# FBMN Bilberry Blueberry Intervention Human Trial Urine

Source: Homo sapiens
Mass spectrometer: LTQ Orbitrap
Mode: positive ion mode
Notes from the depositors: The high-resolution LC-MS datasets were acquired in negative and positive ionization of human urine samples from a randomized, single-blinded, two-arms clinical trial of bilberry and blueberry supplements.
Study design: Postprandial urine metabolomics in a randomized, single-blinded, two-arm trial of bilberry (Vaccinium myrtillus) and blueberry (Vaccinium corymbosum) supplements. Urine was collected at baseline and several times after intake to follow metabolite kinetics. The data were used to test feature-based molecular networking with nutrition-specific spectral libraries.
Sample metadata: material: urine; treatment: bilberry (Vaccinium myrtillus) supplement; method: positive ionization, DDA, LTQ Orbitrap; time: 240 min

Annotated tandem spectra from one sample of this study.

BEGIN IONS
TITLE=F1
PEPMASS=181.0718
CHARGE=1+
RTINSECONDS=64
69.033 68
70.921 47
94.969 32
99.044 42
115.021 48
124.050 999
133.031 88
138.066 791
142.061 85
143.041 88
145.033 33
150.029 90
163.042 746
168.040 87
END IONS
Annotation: C7H9N4O2+; most likely C7H8N4O2 as [M+H]+. No structure assigned.
Assigned peaks: 69.033 C4H5O+ (loss of C3H4N4O); 99.044 C5H7O2+ (loss of C2H2N4); 124.050 C5H6N3O+ (loss of C2H3NO); 138.066 C6H8N3O+ (loss of HNCO); 142.061 C5H8N3O2+ (loss of C2HN); 150.029 C6H4N3O2+ (loss of CH5N)
Structure candidates for C7H8N4O2 [M+H]+, most likely first: 0.08 1-methyl-8-methylidene-7,9-dihydro-3H-purine-2,6-dione, C=C1Nc2[nH]c(=O)n(C)c(=O)c2N1; 0.07 Paraxanthine, Cn1c(O)nc2ncn(C)c2c1=O; 0.05 1,9-dimethyl-3H-purine-2,6-dione, Cn1c(=O)[nH]c2c(ncn2C)c1=O; 0.05 1-methyl-4a,8a-dihydropteridine-2,4-dione, CN1C(=O)NC(=O)C2N=CC=NC21; 0.75 not listed

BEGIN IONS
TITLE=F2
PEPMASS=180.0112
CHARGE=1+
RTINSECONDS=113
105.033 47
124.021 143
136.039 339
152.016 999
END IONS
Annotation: The ion is C8H6NO2S+.
Assigned peaks: 105.033 C7H5O+ (loss of CHNOS); 124.021 C6H6NS+ (loss of C2O2); 136.039 C7H6NO2+ (loss of CS); 152.016 C7H6NOS+ (loss of CO)

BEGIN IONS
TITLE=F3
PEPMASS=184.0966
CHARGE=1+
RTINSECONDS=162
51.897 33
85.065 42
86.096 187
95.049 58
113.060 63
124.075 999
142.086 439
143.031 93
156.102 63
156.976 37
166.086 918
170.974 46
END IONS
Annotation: The ion is C9H14NO3+.
Assigned peaks: 85.065 C5H9O+ (loss of C4H5NO2); 86.096 C5H12N+ (loss of C4H2O3); 95.049 C6H7O+ (loss of C3H7NO2); 113.060 C6H9O2+ (loss of C3H5NO); 124.075 C7H10NO+ (loss of C2H4O2); 142.086 C7H12NO2+ (loss of C2H2O); 156.102 C8H14NO2+ (loss of CO); 166.086 C9H12NO2+ (loss of H2O)
